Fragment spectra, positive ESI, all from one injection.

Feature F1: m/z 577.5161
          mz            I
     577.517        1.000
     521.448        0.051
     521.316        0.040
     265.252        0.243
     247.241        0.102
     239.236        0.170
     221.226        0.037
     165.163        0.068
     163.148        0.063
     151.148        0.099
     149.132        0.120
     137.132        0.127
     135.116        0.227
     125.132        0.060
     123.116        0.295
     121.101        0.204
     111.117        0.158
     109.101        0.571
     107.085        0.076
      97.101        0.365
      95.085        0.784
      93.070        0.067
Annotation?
The ion is C37H69O4+. Estimated probability 1.00. tR 3718 s.
Peak formulas, by exact mass: 93.070 C7H9+; 95.085 C7H11+; 97.101 C7H13+; 107.085 C8H11+; 109.101 C8H13+; 111.117 C8H15+; 121.101 C9H13+; 123.116 C9H15+; 125.132 C9H17+; 135.116 C10H15+; 137.132 C10H17+; 149.132 C11H17+; 151.148 C11H19+; 163.148 C12H19+; 165.163 C12H21+; 221.226 C16H29+; 239.236 C16H31O+; 247.241 C18H31+; 265.252 C18H33O+; 577.517 C37H69O4+ (precursor)

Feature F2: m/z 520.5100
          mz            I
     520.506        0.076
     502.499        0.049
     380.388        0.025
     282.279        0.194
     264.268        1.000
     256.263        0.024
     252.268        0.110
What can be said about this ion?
C34H66NO2+; most likely C34H67NO3 as [M+H-H2O]+. No structure assigned. Estimated probability 0.98. tR 3488 s.
Peak formulas, by exact mass: 252.268 C17H34N+; 264.268 C18H34N+; 282.279 C18H36NO+; 502.499 C34H64NO+ (loss of H2O); 520.506 C34H66NO2+ (precursor)

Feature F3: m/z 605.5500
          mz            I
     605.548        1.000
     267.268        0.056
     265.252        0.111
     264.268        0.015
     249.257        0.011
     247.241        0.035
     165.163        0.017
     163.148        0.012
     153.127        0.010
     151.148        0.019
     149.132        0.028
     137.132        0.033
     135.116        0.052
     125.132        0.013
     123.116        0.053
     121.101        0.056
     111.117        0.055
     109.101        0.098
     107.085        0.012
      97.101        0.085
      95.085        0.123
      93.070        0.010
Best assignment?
The ion is C39H73O4+. Estimated probability 1.00. tR 3632 s.
Peak formulas, by exact mass: 93.070 C7H9+; 95.085 C7H11+; 97.101 C7H13+; 107.085 C8H11+; 109.101 C8H13+; 111.117 C8H15+; 121.101 C9H13+; 123.116 C9H15+; 125.132 C9H17+; 135.116 C10H15+; 137.132 C10H17+; 149.132 C11H17+; 151.148 C11H19+; 153.127 C10H17O+; 163.148 C12H19+; 165.163 C12H21+; 247.241 C18H31+; 249.257 C18H33+; 265.252 C18H33O+; 267.268 C18H35O+; 605.548 C39H73O4+ (precursor)

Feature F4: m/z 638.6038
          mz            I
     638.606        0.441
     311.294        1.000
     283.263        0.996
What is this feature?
The ion is C40H80NO4+. Estimated probability 0.95. tR 3603 s.
Peak formulas, by exact mass: 283.263 C18H35O2+; 311.294 C20H39O2+; 638.606 C40H80NO4+ (precursor)

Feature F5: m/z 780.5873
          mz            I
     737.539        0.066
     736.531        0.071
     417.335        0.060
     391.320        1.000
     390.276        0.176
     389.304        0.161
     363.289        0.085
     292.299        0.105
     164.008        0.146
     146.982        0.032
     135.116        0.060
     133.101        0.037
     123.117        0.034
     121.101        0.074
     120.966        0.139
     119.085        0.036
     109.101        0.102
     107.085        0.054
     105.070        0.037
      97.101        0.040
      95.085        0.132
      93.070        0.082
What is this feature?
The ion is C45H83NO7P+. Estimated probability 1.00. tR 3705 s.
Peak formulas, by exact mass: 93.070 C7H9+; 95.085 C7H11+; 97.101 C7H13+; 107.085 C8H11+; 109.101 C8H13+; 121.101 C9H13+; 135.116 C10H15+; 292.299 C20H38N+; 363.289 C23H39O3+; 389.304 C25H41O3+; 391.320 C25H43O3+; 417.335 C27H45O3+

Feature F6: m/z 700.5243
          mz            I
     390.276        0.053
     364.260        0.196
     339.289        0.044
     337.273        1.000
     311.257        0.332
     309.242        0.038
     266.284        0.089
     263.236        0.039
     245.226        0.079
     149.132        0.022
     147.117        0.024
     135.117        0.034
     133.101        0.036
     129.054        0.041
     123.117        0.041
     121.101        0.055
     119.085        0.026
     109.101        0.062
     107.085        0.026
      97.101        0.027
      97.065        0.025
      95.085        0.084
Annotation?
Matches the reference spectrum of PE O-34:3: C39H74NO7P, ion [M+H]+. Only the total of carbons and double bonds is known. tR 3453 s.
Peak formulas, by exact mass: 95.085 C7H11+; 97.101 C7H13+; 107.085 C8H11+; 109.101 C8H13+; 119.085 C9H11+; 121.101 C9H13+; 123.117 C9H15+; 133.101 C10H13+; 135.117 C10H15+; 147.117 C11H15+; 149.132 C11H17+; 245.226 C18H29+; 263.236 C18H31O+; 266.284 C18H36N+; 311.257 C19H35O3+; 337.273 C21H37O3+; 339.289 C21H39O3+; 364.260 C18H39NO4P+

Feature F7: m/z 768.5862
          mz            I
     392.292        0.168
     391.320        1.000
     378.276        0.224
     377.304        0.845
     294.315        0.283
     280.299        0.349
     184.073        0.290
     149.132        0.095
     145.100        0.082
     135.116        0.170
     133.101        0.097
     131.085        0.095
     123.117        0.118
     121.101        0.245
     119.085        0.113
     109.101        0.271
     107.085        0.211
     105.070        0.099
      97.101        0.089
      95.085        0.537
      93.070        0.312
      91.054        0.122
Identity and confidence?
The ion is C44H83NO7P+. Estimated probability 0.98. tR 3698 s.
Peak formulas, by exact mass: 91.054 C7H7+; 93.070 C7H9+; 95.085 C7H11+; 97.101 C7H13+; 105.070 C8H9+; 107.085 C8H11+; 109.101 C8H13+; 119.085 C9H11+; 121.101 C9H13+; 123.117 C9H15+; 131.085 C10H11+; 133.101 C10H13+; 135.116 C10H15+; 145.100 C11H13+; 149.132 C11H17+; 184.073 C5H15NO4P+; 280.299 C19H38N+; 294.315 C20H40N+; 377.304 C24H41O3+; 391.320 C25H43O3+

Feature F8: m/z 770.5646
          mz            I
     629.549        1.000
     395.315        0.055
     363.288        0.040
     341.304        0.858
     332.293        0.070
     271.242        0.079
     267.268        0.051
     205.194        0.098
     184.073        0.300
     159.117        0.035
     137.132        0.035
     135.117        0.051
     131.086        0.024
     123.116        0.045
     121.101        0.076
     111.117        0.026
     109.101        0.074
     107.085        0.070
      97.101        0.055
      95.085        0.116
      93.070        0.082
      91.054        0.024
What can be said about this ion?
The ion is C43H81NO8P+. Likely class: Glycerophospholipids. Estimated probability 1.00. tR 3576 s.
Peak formulas, by exact mass: 93.070 C7H9+; 95.085 C7H11+; 97.101 C7H13+; 107.085 C8H11+; 109.101 C8H13+; 121.101 C9H13+; 123.116 C9H15+; 135.117 C10H15+; 184.073 C5H15NO4P+; 205.194 C15H25+; 267.268 C18H35O+; 271.242 C20H31+; 332.293 C22H38NO+; 341.304 C21H41O3+; 363.288 C23H39O3+; 395.315 C24H43O4+; 629.549 C41H73O4+ (loss of C2H8NO4P)

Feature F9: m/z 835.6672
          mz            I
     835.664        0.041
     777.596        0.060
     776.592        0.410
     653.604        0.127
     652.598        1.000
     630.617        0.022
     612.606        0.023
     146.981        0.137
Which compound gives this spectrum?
C47H93N2NaO6P+; most likely C47H93N2O6P as [M+Na]+. No structure assigned. Estimated probability 0.96. tR 3689 s.
Peak formulas, by exact mass: 146.981 C2H5NaO4P+; 776.592 C44H84NNaO6P+ (loss of C3H9N); 835.664 C47H93N2NaO6P+ (precursor)

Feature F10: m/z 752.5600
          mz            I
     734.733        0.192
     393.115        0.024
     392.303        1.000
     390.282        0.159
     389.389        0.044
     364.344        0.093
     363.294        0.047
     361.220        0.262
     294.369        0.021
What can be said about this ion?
No annotation. tR 3580 s.

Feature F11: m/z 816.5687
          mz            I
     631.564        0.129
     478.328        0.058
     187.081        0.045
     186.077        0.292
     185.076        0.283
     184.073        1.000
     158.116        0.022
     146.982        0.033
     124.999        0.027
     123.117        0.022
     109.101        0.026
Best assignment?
[M+H]+ of PS 38:2, C44H82NO10P. Estimated probability 0.93. tR 3477 s.
Peak formulas, by exact mass: 184.073 C5H15NO4P+; 478.328 C24H49NO6P+; 631.564 C41H75O4+ (loss of C3H8NO6P)

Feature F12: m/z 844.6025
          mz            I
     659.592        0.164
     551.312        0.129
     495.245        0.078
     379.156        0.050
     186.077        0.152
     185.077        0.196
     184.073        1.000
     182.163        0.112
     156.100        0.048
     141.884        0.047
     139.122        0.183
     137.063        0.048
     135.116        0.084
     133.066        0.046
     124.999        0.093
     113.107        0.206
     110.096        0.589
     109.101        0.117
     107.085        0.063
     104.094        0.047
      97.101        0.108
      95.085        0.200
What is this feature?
C46H87NO10P+; most likely C46H86NO10P as [M+H]+. No structure assigned. Estimated probability 0.97. tR 3618 s.
Peak formulas, by exact mass: 95.085 C7H11+; 97.101 C7H13+; 107.085 C8H11+; 109.101 C8H13+; 110.096 C7H12N+; 124.999 C2H6O4P+; 135.116 C10H15+; 184.073 C5H15NO4P+; 659.592 C43H79O4+ (loss of C3H8NO6P)

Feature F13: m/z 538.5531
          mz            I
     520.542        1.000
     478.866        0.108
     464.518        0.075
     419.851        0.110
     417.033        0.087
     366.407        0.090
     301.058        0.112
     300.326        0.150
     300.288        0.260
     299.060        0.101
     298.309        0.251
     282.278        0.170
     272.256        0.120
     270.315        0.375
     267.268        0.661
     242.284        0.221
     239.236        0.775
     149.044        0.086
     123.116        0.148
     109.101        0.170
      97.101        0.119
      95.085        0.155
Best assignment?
C35H72NO2+; most likely C35H71NO2 as [M+H]+. No structure assigned. Estimated probability 0.87. tR 3761 s.
Peak formulas, by exact mass: 95.085 C7H11+; 97.101 C7H13+; 109.101 C8H13+; 123.116 C9H15+; 239.236 C16H31O+; 242.284 C16H36N+; 267.268 C18H35O+; 270.315 C18H40N+; 272.256 C16H34NO2+; 282.278 C18H36NO+; 298.309 C19H40NO+; 300.288 C18H38NO2+; 300.326 C19H42NO+; 366.407 C25H52N+ (loss of C10H20O2); 464.518 C32H66N+ (loss of C3H6O2); 520.542 C35H70NO+ (loss of H2O)
Structure candidates for C35H71NO2 [M+H]+, most likely first: 2-(heptadecylamino)octadec-4-ene-1,3-diol, CCCCCCCCCCCCCC=CC(O)C(CO)NCCCCCCCCCCCCCCCCC: 0.10; not listed: 0.90

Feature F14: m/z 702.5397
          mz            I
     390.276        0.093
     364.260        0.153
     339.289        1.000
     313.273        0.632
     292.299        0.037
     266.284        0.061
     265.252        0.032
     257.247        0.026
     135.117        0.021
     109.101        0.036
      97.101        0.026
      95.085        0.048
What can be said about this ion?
The ion is C39H77NO7P+. Estimated probability 0.99. tR 3498 s.
Peak formulas, by exact mass: 95.085 C7H11+; 266.284 C18H36N+; 313.273 C19H37O3+; 339.289 C21H39O3+; 390.276 C20H41NO4P+

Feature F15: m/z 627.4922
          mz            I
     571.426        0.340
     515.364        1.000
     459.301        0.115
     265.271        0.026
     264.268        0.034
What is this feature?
C40H68O3P+; most likely C40H67O3P as [M+H]+. No structure assigned. Estimated probability 0.97. tR 3690 s.
Peak formulas, by exact mass: 459.301 C28H44O3P+ (loss of C12H24); 515.364 C32H52O3P+ (loss of C8H16); 571.426 C36H60O3P+ (loss of C4H8)

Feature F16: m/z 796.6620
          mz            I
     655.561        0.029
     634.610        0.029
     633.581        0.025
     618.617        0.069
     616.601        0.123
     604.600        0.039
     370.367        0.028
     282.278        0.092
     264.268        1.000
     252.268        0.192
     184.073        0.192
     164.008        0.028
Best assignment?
hexosylceramide; HexCer 18:1;O2/23:1; C47H89NO8; [M+H]+. tR 3756 s.
Peak formulas, by exact mass: 252.268 C17H34N+; 264.268 C18H34N+; 282.278 C18H36NO+; 616.601 C41H78NO2+ (loss of C6H12O6); 618.617 C41H80NO2+ (loss of C6H10O6)

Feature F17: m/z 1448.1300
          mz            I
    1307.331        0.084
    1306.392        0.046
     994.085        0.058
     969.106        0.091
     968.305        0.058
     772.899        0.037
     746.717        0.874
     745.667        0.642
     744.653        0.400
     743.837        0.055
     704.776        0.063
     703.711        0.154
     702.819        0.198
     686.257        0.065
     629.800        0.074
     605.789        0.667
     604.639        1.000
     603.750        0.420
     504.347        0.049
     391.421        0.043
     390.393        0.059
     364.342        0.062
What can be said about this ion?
No annotation. tR 3506 s.

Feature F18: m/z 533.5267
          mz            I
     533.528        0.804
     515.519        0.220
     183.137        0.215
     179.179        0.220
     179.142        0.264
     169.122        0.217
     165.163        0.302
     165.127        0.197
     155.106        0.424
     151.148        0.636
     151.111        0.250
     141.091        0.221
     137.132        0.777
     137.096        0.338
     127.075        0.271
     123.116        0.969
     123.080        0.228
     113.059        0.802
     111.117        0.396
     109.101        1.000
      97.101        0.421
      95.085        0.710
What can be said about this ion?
C36H69O2+; most likely C36H68O2 as [M+H]+. No structure assigned. Estimated probability 0.89. tR 3720 s.
Peak formulas, by exact mass: 95.085 C7H11+; 97.101 C7H13+; 109.101 C8H13+; 111.117 C8H15+; 113.059 C6H9O2+; 123.080 C8H11O+; 123.116 C9H15+; 127.075 C7H11O2+; 137.096 C9H13O+; 137.132 C10H17+; 141.091 C8H13O2+; 151.111 C10H15O+; 151.148 C11H19+; 155.106 C9H15O2+; 165.127 C11H17O+; 165.163 C12H21+; 169.122 C10H17O2+; 179.142 C12H19O+; 179.179 C13H23+; 183.137 C11H19O2+; 515.519 C36H67O+ (loss of H2O); 533.528 C36H69O2+ (precursor)

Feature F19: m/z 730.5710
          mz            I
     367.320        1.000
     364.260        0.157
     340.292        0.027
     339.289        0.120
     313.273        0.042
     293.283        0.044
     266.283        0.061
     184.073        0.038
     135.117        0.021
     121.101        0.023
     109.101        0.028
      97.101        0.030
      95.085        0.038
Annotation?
The ion is C41H81NO7P+. Estimated probability 0.99. tR 3665 s.
Peak formulas, by exact mass: 266.283 C18H36N+; 293.283 C20H37O+; 313.273 C19H37O3+; 339.289 C21H39O3+; 367.320 C23H43O3+

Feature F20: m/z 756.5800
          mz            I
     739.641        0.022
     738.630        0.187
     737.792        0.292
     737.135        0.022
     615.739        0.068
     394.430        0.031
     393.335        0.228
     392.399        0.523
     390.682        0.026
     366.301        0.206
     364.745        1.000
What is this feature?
No confident match or formula. tR 3624 s.

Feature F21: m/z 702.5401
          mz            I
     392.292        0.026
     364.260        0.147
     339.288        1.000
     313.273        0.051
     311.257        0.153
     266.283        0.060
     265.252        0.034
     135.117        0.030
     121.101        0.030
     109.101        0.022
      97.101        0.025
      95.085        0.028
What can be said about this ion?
C39H77NO7P+; most likely C39H76NO7P as [M+H]+. No structure assigned. Estimated probability 0.99. tR 3558 s.
Peak formulas, by exact mass: 266.283 C18H36N+; 311.257 C19H35O3+; 313.273 C19H37O3+; 339.288 C21H39O3+; 364.260 C18H39NO4P+

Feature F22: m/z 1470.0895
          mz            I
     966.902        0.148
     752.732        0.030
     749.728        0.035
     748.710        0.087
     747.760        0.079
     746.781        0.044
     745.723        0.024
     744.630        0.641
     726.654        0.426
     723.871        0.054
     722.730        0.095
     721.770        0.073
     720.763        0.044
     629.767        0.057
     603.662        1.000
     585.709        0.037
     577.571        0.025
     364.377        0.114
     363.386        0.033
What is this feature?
Not annotated. tR 3491 s.

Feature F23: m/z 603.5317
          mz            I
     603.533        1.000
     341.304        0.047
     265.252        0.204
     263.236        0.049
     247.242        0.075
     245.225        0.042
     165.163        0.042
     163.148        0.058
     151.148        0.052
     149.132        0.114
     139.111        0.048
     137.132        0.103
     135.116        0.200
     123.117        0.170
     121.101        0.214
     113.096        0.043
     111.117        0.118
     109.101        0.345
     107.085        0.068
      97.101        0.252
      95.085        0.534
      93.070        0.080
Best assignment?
C39H71O4+; most likely C39H72O5 as [M+H-H2O]+. No structure assigned. Likely class: Glycerolipids. Estimated probability 0.91. tR 3490 s.
Peak formulas, by exact mass: 93.070 C7H9+; 95.085 C7H11+; 97.101 C7H13+; 107.085 C8H11+; 109.101 C8H13+; 111.117 C8H15+; 113.096 C7H13O+; 121.101 C9H13+; 123.117 C9H15+; 135.116 C10H15+; 137.132 C10H17+; 139.111 C9H15O+; 149.132 C11H17+; 151.148 C11H19+; 163.148 C12H19+; 165.163 C12H21+; 245.225 C18H29+; 247.242 C18H31+; 263.236 C18H31O+; 265.252 C18H33O+; 341.304 C21H41O3+; 603.533 C39H71O4+ (precursor)

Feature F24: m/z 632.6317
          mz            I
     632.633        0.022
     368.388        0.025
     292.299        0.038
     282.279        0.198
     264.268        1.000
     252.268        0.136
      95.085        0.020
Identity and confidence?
Cer 18:1;O2/24:0, C42H83NO3, [M+H-H2O]+; ceramide by its class-specific fragments. tR 3745 s.
Peak formulas, by exact mass: 252.268 C17H34N+; 264.268 C18H34N+; 282.279 C18H36NO+; 632.633 C42H82NO2+ (precursor)

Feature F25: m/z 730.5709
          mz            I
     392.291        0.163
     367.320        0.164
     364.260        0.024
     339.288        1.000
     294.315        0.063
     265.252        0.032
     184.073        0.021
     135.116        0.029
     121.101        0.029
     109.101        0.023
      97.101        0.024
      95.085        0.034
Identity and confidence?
The ion is C41H81NO7P+. Estimated probability 0.99. tR 3725 s.
Peak formulas, by exact mass: 294.315 C20H40N+; 339.288 C21H39O3+; 367.320 C23H43O3+

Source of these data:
Sample origin: Homo sapiens
MS platform: LTQ Orbitrap Velos
Material: primary human airway epithelial cells
Treatment: mock infection
Method: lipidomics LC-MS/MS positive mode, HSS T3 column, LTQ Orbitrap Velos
Time: 48 h
Project: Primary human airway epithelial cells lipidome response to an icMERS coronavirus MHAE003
